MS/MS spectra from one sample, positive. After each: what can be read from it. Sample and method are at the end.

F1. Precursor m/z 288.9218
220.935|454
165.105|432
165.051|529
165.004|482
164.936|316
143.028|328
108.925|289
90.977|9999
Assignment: Unknown. Eluted at 0.8 min. Energy setting: 30.

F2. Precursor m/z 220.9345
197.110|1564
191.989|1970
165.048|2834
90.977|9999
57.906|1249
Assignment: Unknown. Eluted at 0.8 min. Energy setting: 30.

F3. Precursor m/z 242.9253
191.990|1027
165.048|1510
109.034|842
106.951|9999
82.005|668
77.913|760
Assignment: Not annotated. Eluted at 0.8 min. Energy setting: 30.

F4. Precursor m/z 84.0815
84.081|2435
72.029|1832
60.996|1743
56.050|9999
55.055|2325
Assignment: The ion is C5H10N+. Confidence 0.91. Eluted at 0.8 min. Energy setting: 30.
Fragment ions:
  55.055 C4H7+
  56.050 C3H6N+
  84.081 C5H10N+ (precursor)
Possible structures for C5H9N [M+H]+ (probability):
  Pentanenitrile, CCCCC#N, p=0.25
  2-methyl-1-azabicyclo[1.1.1]pentane, CC1C2CN1C2, p=0.08
  1,2,3,6-Tetrahydropyridine, C1=CCNCC1, p=0.05
  2-Methylbutyronitrile, CCC(C)C#N, p=0.04
  1-methyl-1-azaspiro[2.2]pentane, CN1CC12CC2, p=0.03
  none of these, p=0.55

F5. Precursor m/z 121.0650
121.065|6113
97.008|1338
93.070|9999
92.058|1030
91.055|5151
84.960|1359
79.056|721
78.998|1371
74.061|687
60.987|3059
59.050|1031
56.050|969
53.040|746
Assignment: The ion is C8H9O+. May be an in-source fragment. Confidence 0.97. Eluted at 0.9 min. Energy setting: 30.
Fragment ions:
  53.040 C4H5+
  79.056 C6H7+
  91.055 C7H7+
  93.070 C7H9+
  121.065 C8H9O+ (precursor)

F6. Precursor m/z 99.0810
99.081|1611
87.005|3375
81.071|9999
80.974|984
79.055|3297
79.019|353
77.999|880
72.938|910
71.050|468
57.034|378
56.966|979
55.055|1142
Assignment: The ion is C6H11O+. Confidence 0.92. Eluted at 0.9 min. Energy setting: 30.
Fragment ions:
  55.055 C4H7+
  71.050 C4H7O+
  81.071 C6H9+
  99.081 C6H11O+ (precursor)

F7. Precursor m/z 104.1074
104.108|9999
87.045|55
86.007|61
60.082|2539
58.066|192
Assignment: [M]+ of C5H14NO: Choline, C[N+](C)(C)CCO. Confidence 0.93. Eluted at 0.9 min. Energy setting: 30.
Fragment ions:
  58.066 C3H8N+ dimethyliminium
  60.082 C3H10N+ protonated trimethylamine
  104.108 C5H14NO+ (precursor)
Possible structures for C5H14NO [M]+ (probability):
  Choline, C[N+](C)(C)CCO, p=0.93
  none of these, p=0.07

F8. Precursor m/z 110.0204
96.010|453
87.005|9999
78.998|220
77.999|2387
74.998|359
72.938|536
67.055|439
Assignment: No confident match or formula. Eluted at 1.0 min. Energy setting: 30.

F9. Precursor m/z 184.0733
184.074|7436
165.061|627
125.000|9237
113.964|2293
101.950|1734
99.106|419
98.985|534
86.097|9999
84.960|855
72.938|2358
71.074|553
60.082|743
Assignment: Tentative: Phosphocholine (C5H15NO4P, [M]+), C[N+](C)(C)CCOP(=O)(O)O, or a close isomer. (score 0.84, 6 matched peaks). Eluted at 1.0 min. Energy setting: 30.
Fragment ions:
  60.082 C3H10N+
  86.097 C5H12N+
  98.985 H4O4P+
  125.000 C2H6O4P+
  184.074 C5H15NO4P+ (precursor)

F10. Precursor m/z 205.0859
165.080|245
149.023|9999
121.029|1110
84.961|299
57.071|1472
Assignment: The ion is C12H13O3+. Likely class: Benzene and substituted derivatives. Confidence 1.00. Eluted at 1.4 min. Energy setting: 30.
Fragment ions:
  57.071 C4H9+
  121.029 C7H5O2+
  149.023 C8H5O3+

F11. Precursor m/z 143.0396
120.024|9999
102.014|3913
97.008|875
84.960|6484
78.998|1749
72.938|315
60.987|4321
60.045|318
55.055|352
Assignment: Unassigned. Eluted at 1.6 min. Energy setting: 30.

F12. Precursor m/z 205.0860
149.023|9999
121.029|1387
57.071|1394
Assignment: The ion is C12H13O3+. Likely class: Benzene and substituted derivatives. Confidence 1.00. Eluted at 1.6 min. Energy setting: 30.
Fragment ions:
  57.071 C4H9+
  121.029 C7H5O2+
  149.023 C8H5O3+

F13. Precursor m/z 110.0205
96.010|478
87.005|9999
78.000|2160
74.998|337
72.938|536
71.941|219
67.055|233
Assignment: Not annotated. Eluted at 1.6 min. Energy setting: 30.

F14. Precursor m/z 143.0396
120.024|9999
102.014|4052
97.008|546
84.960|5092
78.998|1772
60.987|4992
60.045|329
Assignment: Not annotated. Eluted at 1.7 min. Energy setting: 30.

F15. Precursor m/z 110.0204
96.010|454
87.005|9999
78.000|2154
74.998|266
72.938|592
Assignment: No annotation. Eluted at 1.8 min. Energy setting: 30.

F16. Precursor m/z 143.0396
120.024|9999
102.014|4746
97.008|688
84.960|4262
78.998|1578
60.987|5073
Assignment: Unassigned. Eluted at 1.8 min. Energy setting: 30.

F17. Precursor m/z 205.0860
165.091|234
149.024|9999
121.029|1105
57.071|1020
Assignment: The ion is C12H13O3+. Confidence 1.00. Eluted at 1.9 min. Energy setting: 30.
Fragment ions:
  57.071 C4H9+
  121.029 C7H5O2+
  149.024 C8H5O3+

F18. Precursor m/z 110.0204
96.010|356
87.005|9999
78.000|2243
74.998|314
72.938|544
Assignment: Unassigned. Eluted at 1.9 min. Energy setting: 30.

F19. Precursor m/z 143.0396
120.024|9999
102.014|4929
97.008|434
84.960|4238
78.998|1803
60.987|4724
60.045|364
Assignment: Unassigned. Eluted at 2.0 min. Energy setting: 30.

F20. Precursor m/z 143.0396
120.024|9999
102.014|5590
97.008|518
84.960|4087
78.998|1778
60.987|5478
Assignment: No confident match or formula. Eluted at 2.1 min. Energy setting: 30.

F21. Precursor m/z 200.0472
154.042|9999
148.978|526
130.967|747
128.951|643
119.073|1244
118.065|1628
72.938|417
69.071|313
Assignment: Formula C9H10ClNO2, ion [M+H]+. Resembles Fenclonine (NC(Cc1ccc(Cl)cc1)C(=O)O) but not peak for peak; possibly an isomer. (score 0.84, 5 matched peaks). Eluted at 2.1 min. Energy setting: 30.
Fragment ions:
  118.065 C8H8N+
  119.073 C8H9N+•
  154.042 C8H9ClN+

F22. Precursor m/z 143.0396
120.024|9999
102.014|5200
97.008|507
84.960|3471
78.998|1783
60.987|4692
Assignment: Unknown. Eluted at 2.2 min. Energy setting: 30.

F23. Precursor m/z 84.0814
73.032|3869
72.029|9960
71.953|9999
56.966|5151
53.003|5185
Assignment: Unassigned. Eluted at 2.2 min. Energy setting: 30.

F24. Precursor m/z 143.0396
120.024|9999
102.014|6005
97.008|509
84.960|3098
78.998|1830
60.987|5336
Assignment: Not annotated. Eluted at 2.3 min. Energy setting: 30.

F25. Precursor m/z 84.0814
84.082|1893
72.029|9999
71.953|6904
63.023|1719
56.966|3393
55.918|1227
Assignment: Unassigned. Eluted at 2.4 min. Energy setting: 30.

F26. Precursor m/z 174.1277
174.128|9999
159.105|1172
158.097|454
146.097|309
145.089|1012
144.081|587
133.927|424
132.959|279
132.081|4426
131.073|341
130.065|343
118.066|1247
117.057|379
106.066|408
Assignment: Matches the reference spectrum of 2,2,4-Trimethyl-1,2-dihydroquinoline. Formula C12H15N, ion [M+H]+, structure CC1=CC(C)(C)Nc2ccccc21. Isomers are not excluded. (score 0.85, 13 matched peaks). Eluted at 2.4 min. Energy setting: 30.
Fragment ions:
  106.066 C7H8N+
  118.066 C8H8N+
  130.065 C9H8N+
  132.081 C9H10N+
  144.081 C10H10N+
  145.089 C10H11N+•
  146.097 C10H12N+
  158.097 C11H12N+
  159.105 C11H13N+•
  174.128 C12H16N+ (precursor)

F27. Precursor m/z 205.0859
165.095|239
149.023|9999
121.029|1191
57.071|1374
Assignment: The ion is C12H13O3+. Confidence 1.00. Eluted at 2.4 min. Energy setting: 30.
Fragment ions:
  57.071 C4H9+
  121.029 C7H5O2+
  149.023 C8H5O3+

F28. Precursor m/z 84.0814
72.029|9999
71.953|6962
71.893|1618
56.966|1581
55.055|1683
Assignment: Not annotated. Eluted at 2.5 min. Energy setting: 30.

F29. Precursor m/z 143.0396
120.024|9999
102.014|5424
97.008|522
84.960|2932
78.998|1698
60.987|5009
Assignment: Not annotated. Eluted at 2.6 min. Energy setting: 30.

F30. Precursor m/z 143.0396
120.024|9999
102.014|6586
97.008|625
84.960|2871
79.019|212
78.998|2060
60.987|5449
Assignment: Not annotated. Eluted at 2.7 min. Energy setting: 30.

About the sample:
Species: Homo sapiens
Acquired on: Thermo Q Exactive Orbitrap
Strain: 5637 bladder cancer cell line
Material: cultured cells
Method: positive mode, reversed phase
Time: 24 h
Sample metadata: chromatography: Reversed phase; Acquity UPLC HSS T3 (150 x 2.1mm,1.8um); sample source: T24 cells
Title: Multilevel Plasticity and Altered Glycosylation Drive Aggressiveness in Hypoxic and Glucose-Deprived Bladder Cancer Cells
